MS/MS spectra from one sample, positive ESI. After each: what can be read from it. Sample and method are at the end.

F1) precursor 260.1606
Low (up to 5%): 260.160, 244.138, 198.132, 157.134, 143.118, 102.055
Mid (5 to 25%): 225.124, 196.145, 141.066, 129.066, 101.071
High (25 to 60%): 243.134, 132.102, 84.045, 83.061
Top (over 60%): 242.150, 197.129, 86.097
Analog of gamma-Glutamylleucine (CC(C)CC(N=C(O)CCC(N)C(=O)O)C(=O)O); mass difference -0.9840, +HN -O. That gives C11H21N3O4 ([M+H]+). The link is tentative. Elutes at 0.6 min.
Annotated peaks: 260.160 = precursor | 243.134 = C11H19N2O4+ loss of NH3 | 242.150 = C11H20N3O3+ loss of H2O | 197.129 = C10H17N2O2+ loss of CH5NO2 | 141.066 = C6H9N2O2+ | 132.102 = C6H14NO2+ | 129.066 = C5H9N2O2+ | 102.055 = C4H8NO2+ | 101.071 = C4H9N2O+ | 86.097 = C5H12N+ | 84.045 = C4H6NO+ | 83.061 = C4H7N2+

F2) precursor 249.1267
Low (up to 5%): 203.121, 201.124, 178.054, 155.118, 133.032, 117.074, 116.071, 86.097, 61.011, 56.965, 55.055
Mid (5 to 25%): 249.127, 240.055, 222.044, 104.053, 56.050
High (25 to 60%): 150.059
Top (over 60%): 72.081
[M+H]+ of C10H20N2O3S; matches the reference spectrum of C(N)(C(=O)NC(CCSC)C(=O)O)C(C)C. A positional isomer or stereoisomer could give the same spectrum. Belongs to Carboxylic acids and derivatives. Elutes at 0.6 min.
Annotated peaks: 249.127 = precursor | 203.121 = C9H19N2OS+ loss of CH2O2 | 201.124 = C9H17N2O3+ loss of CH4S | 155.118 = C8H15N2O+ loss of C2H6O2S | 150.059 = C5H12NO2S+ (piece *NC(CCSC)C(=O)O) | 133.032 = C5H9O2S+ (piece *C(CCSC)C(=O)O) | 104.053 = C4H10NS+ | 86.097 = C5H12N+ | 72.081 = C4H10N+ valine immonium | 56.050 = C3H6N+ | 55.055 = C4H7+

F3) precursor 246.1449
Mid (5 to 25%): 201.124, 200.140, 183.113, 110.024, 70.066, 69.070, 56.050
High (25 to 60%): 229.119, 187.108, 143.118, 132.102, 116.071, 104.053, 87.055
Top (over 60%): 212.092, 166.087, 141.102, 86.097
Likely formula C10H19N3O4 ([M+H]+, ion C10H20N3O4+). Likely class: Carboxylic acids and derivatives. Estimated probability 0.97. Elutes at 0.6 min.
Annotated peaks: 229.119 = C10H17N2O4+ loss of NH3 | 201.124 = C9H17N2O3+ loss of CH3NO | 200.140 = C9H18N3O2+ loss of CH2O2 | 187.108 = C8H15N2O3+ loss of C2H5NO | 183.113 = C9H15N2O2+ loss of CH5NO2 | 166.087 = C9H12NO2+ loss of CH8N2O2 | 143.118 = C7H15N2O+ | 141.102 = C7H13N2O+ | 132.102 = C6H14NO2+ | 116.071 = C5H10NO2+ | 110.024 = C5H4NO2+ | 87.055 = C3H7N2O+ | 86.097 = C5H12N+ | 70.066 = C4H8N+ | 69.070 = C5H9+ | 56.050 = C3H6N+
Structure candidates for C10H19N3O4 [M+H]+, most likely first: 18% Asparaginyl-Isoleucine, CCC(C)C(NC(=O)C(N)CC(N)=O)C(=O)O | 4% Asn-Leu, CC(C)CC(NC(=O)C(N)CC(N)=O)C(=O)O | 78% other

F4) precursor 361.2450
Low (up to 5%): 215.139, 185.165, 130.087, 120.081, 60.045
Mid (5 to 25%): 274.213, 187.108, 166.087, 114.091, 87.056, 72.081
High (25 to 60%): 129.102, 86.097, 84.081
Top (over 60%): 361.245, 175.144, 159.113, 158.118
Likely formula C16H32N4O5 ([M+H]+, ion C16H33N4O5+). Estimated probability 0.95. Elutes at 0.6 min.
Annotated peaks: 361.245 = precursor | 274.213 = C13H28N3O3+ loss of C3H5NO2 | 215.139 = C10H19N2O3+ | 187.108 = C8H15N2O3+ | 175.144 = C8H19N2O2+ | 166.087 = C9H12NO2+ | 159.113 = C7H15N2O2+ | 158.118 = C8H16NO2+ | 129.102 = C6H13N2O+ | 120.081 = C8H10N+ | 114.091 = C6H12NO+ | 87.056 = C3H7N2O+ | 86.097 = C5H12N+ | 84.081 = C5H10N+ | 72.081 = C4H10N+ | 60.045 = C2H6NO+

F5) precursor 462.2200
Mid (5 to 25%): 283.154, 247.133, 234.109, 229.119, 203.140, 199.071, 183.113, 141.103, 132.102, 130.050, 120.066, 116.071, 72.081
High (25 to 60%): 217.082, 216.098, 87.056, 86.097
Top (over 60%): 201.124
Likely formula C18H31N5O9 ([M+H]+, ion C18H32N5O9+). Likely class: Polypeptides. Estimated probability 0.99. Elutes at 0.6 min.
Annotated peaks: 247.133 = C15H19O3+ | 234.109 = C8H16N3O5+ | 229.119 = C10H17N2O4+ | 217.082 = C8H13N2O5+ | 216.098 = C8H14N3O4+ | 203.140 = C9H19N2O3+ | 201.124 = C9H17N2O3+ | 199.071 = C8H11N2O4+ | 183.113 = C9H15N2O2+ | 141.103 = C7H13N2O+ | 132.102 = C6H14NO2+ | 130.050 = C5H8NO3+ | 120.066 = C4H10NO3+ | 116.071 = C5H10NO2+ | 87.056 = C3H7N2O+ | 86.097 = C5H12N+ | 72.081 = C4H10N+

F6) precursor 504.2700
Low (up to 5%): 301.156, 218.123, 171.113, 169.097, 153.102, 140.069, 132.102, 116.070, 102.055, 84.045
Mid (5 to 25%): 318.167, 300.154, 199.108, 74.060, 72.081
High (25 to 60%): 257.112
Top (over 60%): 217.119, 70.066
Likely formula C21H37N5O9 ([M+H]+, ion C21H38N5O9+). Likely class: Polypeptides. Estimated probability 0.98. Elutes at 0.7 min.
Annotated peaks: 318.167 = C13H24N3O6+ | 300.154 = C13H22N3O5+ | 217.119 = C9H17N2O4+ | 199.108 = C9H15N2O3+ | 169.097 = C8H13N2O2+ | 74.060 = C3H8NO+ | 72.081 = C4H10N+ | 70.066 = C4H8N+
Structure candidates for C21H37N5O9 [M+H]+, most likely first: 11% CC(C)C(N)C(=O)NC(CO)C(=O)NC(C(=O)N1CCCC1C(=O)NC(C(=O)O)C(C)O)C(C)O (in silico) | 89% other

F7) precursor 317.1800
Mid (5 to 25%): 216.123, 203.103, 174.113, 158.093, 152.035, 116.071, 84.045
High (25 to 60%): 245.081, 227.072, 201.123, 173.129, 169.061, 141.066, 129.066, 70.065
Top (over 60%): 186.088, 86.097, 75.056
Likely formula C13H24N4O5 ([M+H]+, ion C13H25N4O5+). Estimated probability 0.95. Elutes at 0.7 min.
Annotated peaks: 216.123 = C10H18NO4+ | 203.103 = C8H15N2O4+ | 201.123 = C9H17N2O3+ | 186.088 = C7H12N3O3+ | 174.113 = C8H16NO3+ | 173.129 = C8H17N2O2+ | 169.061 = C7H9N2O3+ | 158.093 = C6H12N3O2+ | 152.035 = C7H6NO3+ | 141.066 = C6H9N2O2+ | 129.066 = C5H9N2O2+ | 116.071 = C5H10NO2+ | 86.097 = C5H12N+ | 84.045 = C4H6NO+ | 75.056 = C2H7N2O+ | 70.065 = C4H8N+

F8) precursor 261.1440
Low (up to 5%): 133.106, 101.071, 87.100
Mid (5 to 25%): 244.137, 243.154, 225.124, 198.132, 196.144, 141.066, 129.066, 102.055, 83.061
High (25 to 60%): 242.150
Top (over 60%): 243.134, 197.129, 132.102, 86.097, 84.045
Likely formula C11H20N2O5 ([M+H]+, ion C11H21N2O5+). Likely class: Carboxylic acids and derivatives. Estimated probability 1.00. Elutes at 0.7 min.
Annotated peaks: 243.134 = C11H19N2O4+ loss of H2O | 225.124 = C11H17N2O3+ loss of 2 H2O | 197.129 = C10H17N2O2+ loss of CH2O2 + H2O | 141.066 = C6H9N2O2+ | 132.102 = C6H14NO2+ | 129.066 = C5H9N2O2+ | 102.055 = C4H8NO2+ | 86.097 = C5H12N+ | 84.045 = C4H6NO+ | 83.061 = C4H7N2+
Structure candidates for C11H20N2O5 [M+H]+, most likely first: 43% glutamylisoleucine, CCC(C)C(NC(=O)C(N)CCC(=O)O)C(=O)O | 3% Glu-Leu, CC(C)CC(NC(=O)C(N)CCC(=O)O)C(=O)O | 3% gamma-Glu-Ile, CCC(C)C(NC(=O)CCC(N)C(=O)O)C(=O)O | 51% other

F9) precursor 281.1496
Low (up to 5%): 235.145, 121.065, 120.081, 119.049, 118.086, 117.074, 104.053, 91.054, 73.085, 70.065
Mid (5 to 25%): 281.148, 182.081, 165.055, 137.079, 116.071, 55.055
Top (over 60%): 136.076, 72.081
C14H20N2O4, seen as [M+H]+. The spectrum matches Val-Tyr, CC(C)C(N)C(=O)NC(Cc1ccc(O)cc1)C(=O)O (MSI level 2). Regioisomers cannot be ruled out by MS2. Belongs to Organic acids and derivatives > Carboxylic acids and derivatives. Elutes at 0.8 min.
Annotated peaks: 281.148 = precursor | 235.145 = C13H19N2O2+ loss of CH2O2 | 182.081 = C9H12NO3+ (piece *NC(Cc1ccc(O)cc1)C(=O)O) | 165.055 = C9H9O3+ (piece *C(Cc1ccc(O)cc1)C(=O)O) | 136.076 = C8H10NO+ tyrosine immonium | 119.049 = C8H7O+ | 91.054 = C7H7+ benzyl/tropylium | 72.081 = C4H10N+ valine immonium | 55.055 = C4H7+

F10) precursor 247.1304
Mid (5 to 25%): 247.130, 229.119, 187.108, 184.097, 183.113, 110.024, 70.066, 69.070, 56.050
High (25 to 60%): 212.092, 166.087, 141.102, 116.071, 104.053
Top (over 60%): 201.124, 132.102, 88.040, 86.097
[M+H]+, C10H18N2O5, CC(C)CC(NC(=O)C(N)CC(=O)O)C(=O)O, aspartylleucine [level 2] Regioisomers cannot be ruled out by MS2. (Organic acids and derivatives > Carboxylic acids and derivatives). Elutes at 0.8 min.
Annotated peaks: 247.130 = precursor | 229.119 = C10H17N2O4+ loss of H2O | 212.092 = C10H14NO4+ loss of H2O + NH3 | 201.124 = C9H17N2O3+ loss of CH2O2 | 187.108 = C8H15N2O3+ loss of C2H4O2 | 184.097 = C9H14NO3+ loss of CH5NO2 | 183.113 = C9H15N2O2+ loss of CH2O2 + H2O | 166.087 = C9H12NO2+ loss of CH7NO3 | 141.102 = C7H13N2O+ | 132.102 = C6H14NO2+ | 116.071 = C5H10NO2+ | 110.024 = C5H4NO2+ | 88.040 = C3H6NO2+ | 86.097 = C5H12N+ | 70.066 = C4H8N+ | 69.070 = C5H9+ | 56.050 = C3H6N+

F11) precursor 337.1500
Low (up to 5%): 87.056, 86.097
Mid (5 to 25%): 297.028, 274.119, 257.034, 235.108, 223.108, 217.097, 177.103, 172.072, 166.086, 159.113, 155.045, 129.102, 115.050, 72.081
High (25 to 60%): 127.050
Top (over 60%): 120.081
Likely formula C15H20N4O5 ([M+H]+, ion C15H21N4O5+). Estimated probability 0.94. Elutes at 1.0 min.
Annotated peaks: 274.119 = C14H16N3O3+ loss of CH5NO2 | 235.108 = C12H15N2O3+ | 223.108 = C11H15N2O3+ | 217.097 = C12H13N2O2+ | 177.103 = C10H13N2O+ | 172.072 = C6H10N3O3+ | 166.086 = C9H12NO2+ | 159.113 = C7H15N2O2+ | 155.045 = C6H7N2O3+ | 129.102 = C6H13N2O+ | 127.050 = C5H7N2O2+ | 120.081 = C8H10N+ | 115.050 = C4H7N2O2+ | 72.081 = C4H10N+

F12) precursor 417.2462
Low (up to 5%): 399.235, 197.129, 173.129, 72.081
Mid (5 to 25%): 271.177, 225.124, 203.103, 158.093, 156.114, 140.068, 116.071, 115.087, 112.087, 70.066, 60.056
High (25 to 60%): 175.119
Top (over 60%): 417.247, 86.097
Likely formula C17H32N6O6 ([M+H]+, ion C17H33N6O6+). Likely class: Polypeptides. Estimated probability 0.97. Elutes at 1.1 min.
Annotated peaks: 417.247 = precursor | 399.235 = C17H31N6O5+ loss of H2O | 271.177 = C12H23N4O3+ | 225.124 = C11H17N2O3+ | 197.129 = C10H17N2O2+ | 175.119 = C6H15N4O2+ | 173.129 = C8H17N2O2+ | 158.093 = C6H12N3O2+ | 156.114 = C7H14N3O+ | 116.071 = C5H10NO2+ | 115.087 = C5H11N2O+ | 112.087 = C5H10N3+ | 86.097 = C5H12N+ | 72.081 = C4H10N+ | 70.066 = C4H8N+

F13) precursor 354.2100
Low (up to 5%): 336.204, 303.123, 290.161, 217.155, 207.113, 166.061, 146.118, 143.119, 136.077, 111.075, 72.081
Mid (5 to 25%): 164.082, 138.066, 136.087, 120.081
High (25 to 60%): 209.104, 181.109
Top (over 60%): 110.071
No confident match or formula. Elutes at 1.1 min.

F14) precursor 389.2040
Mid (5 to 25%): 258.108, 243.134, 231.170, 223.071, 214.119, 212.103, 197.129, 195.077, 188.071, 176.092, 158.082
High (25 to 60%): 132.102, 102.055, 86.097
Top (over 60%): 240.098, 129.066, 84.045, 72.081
Likely formula C16H28N4O7 ([M+H]+, ion C16H29N4O7+). Estimated probability 0.97. Elutes at 1.1 min.
Annotated peaks: 258.108 = C10H16N3O5+ | 243.134 = C11H19N2O4+ | 240.098 = C10H14N3O4+ | 231.170 = C11H23N2O3+ | 214.119 = C9H16N3O3+ | 212.103 = C9H14N3O3+ | 197.129 = C10H17N2O2+ | 195.077 = C9H11N2O3+ | 188.071 = C11H10NO2+ | 176.092 = C7H14NO4+ | 158.082 = C7H12NO3+ | 132.102 = C6H14NO2+ | 129.066 = C5H9N2O2+ | 102.055 = C4H8NO2+ | 86.097 = C5H12N+ | 84.045 = C4H6NO+ | 72.081 = C4H10N+

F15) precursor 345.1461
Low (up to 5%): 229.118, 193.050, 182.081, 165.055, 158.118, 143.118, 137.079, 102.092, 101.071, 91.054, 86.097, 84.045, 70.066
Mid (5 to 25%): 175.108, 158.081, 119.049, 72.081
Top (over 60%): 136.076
Level 3: C18H20N2O5 | [M+H]+ | Tyr-Tyr or isomer | NC(Cc1ccc(O)cc1)C(O)=NC(Cc1ccc(O)cc1)C(=O)O. Compound class: Organic acids and derivatives > Carboxylic acids and derivatives. Elutes at 1.2 min.
Annotated peaks: 182.081 = C9H12NO3+ | 165.055 = C9H9O3+ | 136.076 = C8H10NO+ | 119.049 = C8H7O+ | 91.054 = C7H7+

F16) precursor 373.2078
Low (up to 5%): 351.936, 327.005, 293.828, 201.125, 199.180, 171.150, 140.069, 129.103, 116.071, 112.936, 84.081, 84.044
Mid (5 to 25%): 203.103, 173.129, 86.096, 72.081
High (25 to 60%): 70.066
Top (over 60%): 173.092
Likely formula C16H28N4O6 ([M+H]+, ion C16H29N4O6+). Estimated probability 0.99. Elutes at 1.2 min.
Annotated peaks: 203.103 = C8H15N2O4+ | 173.129 = C8H17N2O2+ | 173.092 = C7H13N2O3+ | 86.096 = C5H12N+ | 72.081 = C4H10N+ | 70.066 = C4H8N+
Structure candidates for C16H28N4O6 [M+H]+, most likely first: 6% CC(C)CC(NC(=O)C(N)CO)C(=O)N1CCCC1C(=O)NCC(=O)O (in silico) | 4% CC(C)CC(N)C(=O)NC(CO)C(=O)N1CCCC1C(=O)NCC(=O)O (in silico) | 4% CCC(C)C(NC(=O)C(N)CO)C(=O)N1CCCC1C(=O)NCC(=O)O (in silico) | 86% other

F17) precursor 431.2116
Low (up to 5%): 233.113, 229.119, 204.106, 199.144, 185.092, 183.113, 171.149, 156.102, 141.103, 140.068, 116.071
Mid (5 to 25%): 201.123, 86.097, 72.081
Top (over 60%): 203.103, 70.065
Likely formula C18H30N4O8 ([M+H]+, ion C18H31N4O8+). Likely class: Polypeptides. Estimated probability 1.00. Elutes at 1.3 min.
Annotated peaks: 203.103 = C8H15N2O4+ | 201.123 = C9H17N2O3+ | 86.097 = C5H12N+ | 72.081 = C4H10N+ | 70.065 = C4H8N+
Structure candidates for C18H30N4O8 [M+H]+, most likely first: 11% CCC(C)C(NC(=O)C(N)CC(=O)O)C(=O)N1CCCC1C(=O)NC(CO)C(=O)O (in silico) | 6% CC(C)CC(NC(=O)C(N)CC(=O)O)C(=O)N1CCCC1C(=O)NC(CO)C(=O)O (in silico) | 83% other

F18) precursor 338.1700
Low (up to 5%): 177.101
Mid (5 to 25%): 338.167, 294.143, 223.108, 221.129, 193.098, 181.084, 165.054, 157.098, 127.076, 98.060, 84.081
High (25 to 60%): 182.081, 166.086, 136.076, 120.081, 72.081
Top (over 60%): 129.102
Likely formula C16H23N3O5 ([M+H]+, ion C16H24N3O5+). Estimated probability 0.97. Elutes at 1.3 min.
Annotated peaks: 223.108 = C11H15N2O3+ | 221.129 = C12H17N2O2+ | 193.098 = C10H13N2O2+ | 182.081 = C9H12NO3+ | 181.084 = C8H11N3O2+• | 166.086 = C9H12NO2+ | 165.054 = C9H9O3+ | 157.098 = C7H13N2O2+ | 136.076 = C8H10NO+ | 129.102 = C6H13N2O+ | 127.076 = C7H11O2+ | 120.081 = C8H10N+ | 98.060 = C5H8NO+ | 84.081 = C5H10N+ | 72.081 = C4H10N+
Structure candidates for C16H23N3O5 [M+H]+, most likely first: 19% Gly-Val-Tyr, CC(C)C(NC(=O)CN)C(=O)NC(Cc1ccc(O)cc1)C(=O)O | 4% Val-Gly-Tyr, CC(C)C(N)C(=O)NCC(=O)NC(Cc1ccc(O)cc1)C(=O)O | 77% other

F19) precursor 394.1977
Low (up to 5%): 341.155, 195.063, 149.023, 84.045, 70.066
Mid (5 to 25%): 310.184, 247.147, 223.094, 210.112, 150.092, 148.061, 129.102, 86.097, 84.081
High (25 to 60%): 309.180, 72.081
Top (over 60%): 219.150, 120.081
Likely formula C19H27N3O6 ([M+H]+, ion C19H28N3O6+). Estimated probability 0.92. Elutes at 1.4 min.
Annotated peaks: 309.180 = C16H25N2O4+ loss of C3H3NO2 | 223.094 = C10H13N3O3+• | 219.150 = C13H19N2O+ | 210.112 = C11H16NO3+ | 150.092 = C9H12NO+ | 148.061 = C5H10NO4+ | 129.102 = C6H13N2O+ | 120.081 = C8H10N+ | 86.097 = C5H12N+ | 84.081 = C5H10N+ | 84.045 = C4H6NO+ | 72.081 = C4H10N+ | 70.066 = C4H8N+
Structure candidates for C19H27N3O6 [M+H]+, most likely first: 54% Val-Phe-Glu, CC(C)C(N)C(=O)NC(Cc1ccccc1)C(=O)NC(CCC(=O)O)C(=O)O | 46% other

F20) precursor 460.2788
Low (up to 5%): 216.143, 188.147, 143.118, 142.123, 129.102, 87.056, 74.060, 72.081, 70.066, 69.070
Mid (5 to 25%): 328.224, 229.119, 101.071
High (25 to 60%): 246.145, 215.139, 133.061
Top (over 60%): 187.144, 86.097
Likely formula C20H37N5O7 ([M+H]+, ion C20H38N5O7+). Estimated probability 0.95. Elutes at 1.6 min.
Annotated peaks: 328.224 = C16H30N3O4+ | 246.145 = C10H20N3O4+ | 229.119 = C10H17N2O4+ | 215.139 = C10H19N2O3+ | 187.144 = C9H19N2O2+ | 143.118 = C7H15N2O+ | 133.061 = C4H9N2O3+ | 101.071 = C4H9N2O+ | 86.097 = C5H12N+ | 72.081 = C4H10N+

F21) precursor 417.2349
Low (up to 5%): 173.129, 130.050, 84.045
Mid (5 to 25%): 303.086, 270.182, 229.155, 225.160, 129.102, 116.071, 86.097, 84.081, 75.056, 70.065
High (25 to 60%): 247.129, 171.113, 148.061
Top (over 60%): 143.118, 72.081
Likely formula C18H32N4O7 ([M+H]+, ion C18H33N4O7+). Likely class: Polypeptides. Estimated probability 0.98. Elutes at 1.6 min.
Annotated peaks: 270.182 = C13H24N3O3+ | 247.129 = C10H19N2O5+ | 229.155 = C11H21N2O3+ | 225.160 = C12H21N2O2+ | 173.129 = C8H17N2O2+ | 171.113 = C8H15N2O2+ | 148.061 = C5H10NO4+ | 143.118 = C7H15N2O+ | 130.050 = C5H8NO3+ | 129.102 = C6H13N2O+ | 116.071 = C5H10NO2+ | 86.097 = C5H12N+ | 84.081 = C5H10N+ | 75.056 = C2H7N2O+ | 72.081 = C4H10N+ | 70.065 = C4H8N+
Structure candidates for C18H32N4O7 [M+H]+, most likely first: 10% CC(C)CC(NC(=O)CN)C(=O)NC(C(=O)NC(CCC(=O)O)C(=O)O)C(C)C (in silico) | 3% CCC(C)C(NC(=O)CN)C(=O)NC(C(=O)NC(CCC(=O)O)C(=O)O)C(C)C (in silico) | 87% other

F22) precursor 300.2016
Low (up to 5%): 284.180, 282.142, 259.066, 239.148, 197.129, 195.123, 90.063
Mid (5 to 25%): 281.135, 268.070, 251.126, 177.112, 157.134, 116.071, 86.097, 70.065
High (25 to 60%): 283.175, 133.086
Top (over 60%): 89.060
The ion is C12H30NO7+. Likely class: Organooxygen compounds. Estimated probability 1.00. Elutes at 1.6 min.
Annotated peaks: 283.175 = C12H27O7+ loss of NH3 | 89.060 = C4H9O2+

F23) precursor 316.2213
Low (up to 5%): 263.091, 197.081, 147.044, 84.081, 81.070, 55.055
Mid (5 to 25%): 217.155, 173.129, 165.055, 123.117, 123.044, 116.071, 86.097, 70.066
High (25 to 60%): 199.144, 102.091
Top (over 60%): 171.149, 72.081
Likely formula C15H29N3O4 ([M+H]+, ion C15H30N3O4+). Estimated probability 0.90. Elutes at 1.6 min.
Annotated peaks: 217.155 = C10H21N2O3+ loss of C5H9NO | 199.144 = C10H19N2O2+ | 173.129 = C8H17N2O2+ | 171.149 = C9H19N2O+ | 165.055 = C9H9O3+ | 123.117 = C9H15+ | 123.044 = C7H7O2+ | 116.071 = C5H10NO2+ | 102.091 = C5H12NO+ | 86.097 = C5H12N+ | 72.081 = C4H10N+ | 70.066 = C4H8N+

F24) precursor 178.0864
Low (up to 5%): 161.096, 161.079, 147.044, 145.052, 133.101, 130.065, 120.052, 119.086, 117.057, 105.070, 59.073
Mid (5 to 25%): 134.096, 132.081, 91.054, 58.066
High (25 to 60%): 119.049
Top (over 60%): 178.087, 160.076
The ion is C10H12NO2+. Estimated probability 0.99. Elutes at 1.7 min.
Annotated peaks: 178.087 = precursor | 160.076 = C10H10NO+ loss of H2O | 147.044 = C9H7O2+ loss of CH5N | 134.096 = C9H12N+ loss of CO2 | 132.081 = C9H10N+ loss of CH2O2 | 119.049 = C8H7O+ loss of C2H5NO | 91.054 = C7H7+ loss of C3H5NO2 | 58.066 = C3H8N+

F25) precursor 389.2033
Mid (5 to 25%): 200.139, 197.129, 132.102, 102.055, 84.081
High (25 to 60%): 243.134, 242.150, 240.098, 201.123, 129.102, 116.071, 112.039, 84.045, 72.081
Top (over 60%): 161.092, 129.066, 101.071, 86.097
Likely formula C16H28N4O7 ([M+H]+, ion C16H29N4O7+). Estimated probability 0.97. Elutes at 1.7 min.
Annotated peaks: 243.134 = C11H19N2O4+ | 242.150 = C11H20N3O3+ | 240.098 = C10H14N3O4+ | 201.123 = C9H17N2O3+ | 200.139 = C9H18N3O2+ | 197.129 = C10H17N2O2+ | 161.092 = C6H13N2O3+ | 132.102 = C6H14NO2+ | 129.102 = C6H13N2O+ | 129.066 = C5H9N2O2+ | 116.071 = C5H10NO2+ | 112.039 = C5H6NO2+ | 102.055 = C4H8NO2+ | 101.071 = C4H9N2O+ | 86.097 = C5H12N+ | 84.081 = C5H10N+ | 84.045 = C4H6NO+ | 72.081 = C4H10N+

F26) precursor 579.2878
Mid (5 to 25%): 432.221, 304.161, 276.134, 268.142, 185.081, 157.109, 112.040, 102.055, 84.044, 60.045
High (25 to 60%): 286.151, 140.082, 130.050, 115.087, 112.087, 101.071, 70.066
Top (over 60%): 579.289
Likely formula C25H38N8O8 ([M+H]+, ion C25H39N8O8+). Likely class: Polypeptides. Estimated probability 0.98. Elutes at 1.7 min.
Annotated peaks: 579.289 = precursor | 432.221 = C16H30N7O7+ | 304.161 = C11H22N5O5+ | 276.134 = C14H18N3O3+ | 268.142 = C11H18N5O3+ | 185.081 = C9H13O4+ | 157.109 = C6H13N4O+ | 140.082 = C6H10N3O+ | 130.050 = C5H8NO3+ | 115.087 = C5H11N2O+ | 112.087 = C5H10N3+ | 112.040 = C5H6NO2+ | 102.055 = C4H8NO2+ | 101.071 = C4H9N2O+ | 84.044 = C4H6NO+ | 70.066 = C4H8N+ | 60.045 = C2H6NO+
Structure candidates for C25H38N8O8 [M+H]+, most likely first: 19% CC(=O)NC(CO)C(=O)NC(CCCNC(=N)N)C(=O)NC(CCC(N)=O)C(=O)NC(Cc1ccccc1)C(=O)O (in silico) | 81% other

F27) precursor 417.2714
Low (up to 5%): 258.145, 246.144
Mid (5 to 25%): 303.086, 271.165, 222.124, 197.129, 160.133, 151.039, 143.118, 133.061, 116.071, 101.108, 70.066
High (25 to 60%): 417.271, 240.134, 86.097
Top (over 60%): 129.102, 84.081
Likely formula C19H36N4O6 ([M+H]+, ion C19H37N4O6+). Likely class: Polypeptides. Estimated probability 0.93. Elutes at 1.8 min.
Annotated peaks: 417.271 = precursor | 271.165 = C13H23N2O4+ | 258.145 = C11H20N3O4+ | 246.144 = C10H20N3O4+ | 240.134 = C11H18N3O3+ | 222.124 = C11H16N3O2+ | 197.129 = C10H17N2O2+ | 160.133 = C8H18NO2+ | 151.039 = C8H7O3+ | 143.118 = C7H15N2O+ | 133.061 = C4H9N2O3+ | 129.102 = C6H13N2O+ | 116.071 = C5H10NO2+ | 101.108 = C5H13N2+ | 86.097 = C5H12N+ | 84.081 = C5H10N+ | 70.066 = C4H8N+

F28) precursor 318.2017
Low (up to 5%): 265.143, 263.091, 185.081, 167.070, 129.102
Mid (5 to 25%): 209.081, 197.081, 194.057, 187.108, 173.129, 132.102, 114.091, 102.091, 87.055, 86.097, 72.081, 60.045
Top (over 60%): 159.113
Likely formula C14H27N3O5 ([M+H]+, ion C14H28N3O5+). Likely class: Carboxylic acids and derivatives. Estimated probability 0.95. Elutes at 1.8 min.
Annotated peaks: 187.108 = C8H15N2O3+ | 173.129 = C8H17N2O2+ | 159.113 = C7H15N2O2+ | 132.102 = C6H14NO2+ | 129.102 = C6H13N2O+ | 114.091 = C6H12NO+ | 102.091 = C5H12NO+ | 87.055 = C3H7N2O+ | 86.097 = C5H12N+ | 72.081 = C4H10N+ | 60.045 = C2H6NO+
Structure candidates for C14H27N3O5 [M+H]+, most likely first: 8% Ser-Val-Leu, CC(C)CC(NC(=O)C(NC(=O)C(N)CO)C(C)C)C(=O)O | 5% Ser-Val-Ile, CCC(C)C(NC(=O)C(NC(=O)C(N)CO)C(C)C)C(=O)O | 87% other

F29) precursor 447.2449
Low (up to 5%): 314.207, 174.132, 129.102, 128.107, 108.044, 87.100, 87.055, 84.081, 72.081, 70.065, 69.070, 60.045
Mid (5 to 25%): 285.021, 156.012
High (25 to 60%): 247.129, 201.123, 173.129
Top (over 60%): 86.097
Likely formula C19H34N4O8 ([M+H]+, ion C19H35N4O8+). Estimated probability 0.99. Elutes at 1.9 min.
Annotated peaks: 247.129 = C10H19N2O5+ | 201.123 = C9H17N2O3+ | 173.129 = C8H17N2O2+ | 86.097 = C5H12N+ | 70.065 = C4H8N+

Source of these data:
Organism: Homo sapiens
Instrument: Q Exactive
Preparation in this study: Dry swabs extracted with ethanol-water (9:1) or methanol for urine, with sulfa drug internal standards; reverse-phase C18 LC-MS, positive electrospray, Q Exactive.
Clinical group: healthy
Material: vagina
Method: C18 positive ESI, Q Exactive
Extract: ethanol-water (9:1)
Project: Amerindians UrbanizationGradient
Keywords: feces, urine, skin, urban
Repository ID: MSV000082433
